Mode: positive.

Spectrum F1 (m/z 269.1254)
74.0571:5 80.9483:18 82.1010:5 111.9981:5 157.8367:5 182.0573:62[C10H9NNaO+ (C4H9NO lost)] 183.0610:10 210.0521:100[C11H9NNaO2+ (C3H9N lost)] 211.0558:10 269.1253:20[C14H18N2NaO2+ (precursor)]
Result: The ion is C14H18N2NaO2+. This ion alone may not settle the call. RT = 84 s

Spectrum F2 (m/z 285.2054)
55.0549:10[C4H7+] 67.0548:23[C5H7+] 69.0704:18[C5H9+] 79.0547:21[C6H7+] 80.9483:99 81.0703:28[C6H9+] 82.9453:44 83.0860:17[C6H11+] 90.9769:42 91.0546:17[C7H7+ (C9H22O4 lost)] 91.8884:9 93.0702:21[C7H9+ (C9H20O4 lost)] 95.0858:24[C7H11+ (C9H18O4 lost)] 97.1014:21[C7H13+ (C9H16O4 lost)] 107.0856:20[C8H11+ (C8H18O4 lost)] 109.1011:28[C8H13+ (C8H16O4 lost)] 111.1167:9[C8H15+ (C8H14O4 lost)] 119.0853:19[C9H11+ (C7H18O4 lost)] 121.1011:43[C9H13+ (C7H16O4 lost)] 123.1167:11[C9H15+ (C7H14O4 lost)] 131.0852:11[C10H11+ (C6H18O4 lost)] 133.1009:34[C10H13+ (C6H16O4 lost)] 135.1165:25[C10H15+ (C6H14O4 lost)] 137.0960:12[C9H13O+ (C7H16O3 lost)] 137.1322:13[C10H17+ (C6H12O4 lost)] 147.1165:42[C11H15+ (C5H14O4 lost)] 151.1113:11[C10H15O+ (C6H14O3 lost)] 165.1271:11[C11H17O+ (C5H12O3 lost)] 203.1790:39[C15H23+ (CH6O4 lost)] 213.1638:11[C16H21+ (H8O4 lost)] 221.1895:29[C15H25O+ (CH2O2 + H2O lost)] 231.1739:10[C16H23O+ (3 H2O lost)] 249.1843:100[C16H25O2+ (2 H2O lost)] 250.1883:12 267.1952:21[C16H27O3+ (H2O lost)] 285.2051:71[C16H29O4+ (precursor)]
Result: The ion is C16H29O4+. RT = 289 s

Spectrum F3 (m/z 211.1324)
71.0497:18[C4H7O+ (C8H12O2 lost)] 72.0814:10 80.9483:45 81.0703:16[C6H9+ (C6H10O3 lost)] 82.9454:22 83.0219:11 83.0495:7[C5H7O+ (C7H12O2 lost)] 88.0761:25 88.9527:11 93.0703:11[C7H9+ (C5H10O3 lost)] 95.0494:50[C6H7O+ (C6H12O2 lost)] 95.0859:12[C7H11+ (C5H8O3 lost)] 96.0810:7 97.0651:8[C6H9O+ (C6H10O2 lost)] 98.0965:10 99.0445:9[C5H7O2+ (C7H12O lost)] 100.1124:11 105.0336:53[C7H5O+ (C5H14O2 lost)] 105.0701:15[C8H9+ (C4H10O3 lost)] 107.0856:39[C8H11+ (C4H8O3 lost)] 109.1012:11[C8H13+ (C4H6O3 lost)] 123.1168:8[C9H15+ (C3H4O3 lost)] 126.1278:13 133.1011:17[C10H13+ (C2H6O3 lost)] 135.1168:15[C10H15+ (C2H4O3 lost)] 141.1381:15 147.0247:12 149.0594:100[C9H9O2+ (C3H10O lost)] 150.0629:12 151.1111:8[C10H15O+ (C2H4O2 lost)] 152.0999:7 167.1541:18 175.1479:10 193.1217:8[C12H17O2+ (H2O lost)] 201.2393:8 211.1320:7[C12H19O3+ (precursor)]
Result: The ion is C12H19O3+. RT = 191 s

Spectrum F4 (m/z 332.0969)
80.9482:5 83.9135:3 113.0233:4 120.9154:3 121.0282:33[C7H5O2+] 122.0318:4 139.0387:100[C7H7O3+ (C6H11NO6 lost)] 140.0419:10 149.0595:8[C9H9O2+ (C4H9NO7 lost)] 263.2157:3 270.7791:3 308.8997:4 321.2309:3
Result: C13H18NO9+; most likely C13H14O9 as [M+NH4]+. No structure assigned. Likely class: Organooxygen compounds. RT = 98 s.
Candidates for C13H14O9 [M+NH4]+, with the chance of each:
- 1-Salicylate glucuronide, O=C(O)c1ccccc1OC1OC(C(=O)O)C(O)C(O)C1O 0.24
- Salicylacyl glucuronide, O=C(OC1OC(C(=O)O)C(O)C(O)C1O)c1ccccc1O 0.13
- O=C(O)c1ccc(OC2OC(C(=O)O)C(O)C(O)C2O)cc1 0.05
- other 0.58

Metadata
Sample origin: Homo sapiens
Instrument: Q Exactive
Material: blood plasma
Title: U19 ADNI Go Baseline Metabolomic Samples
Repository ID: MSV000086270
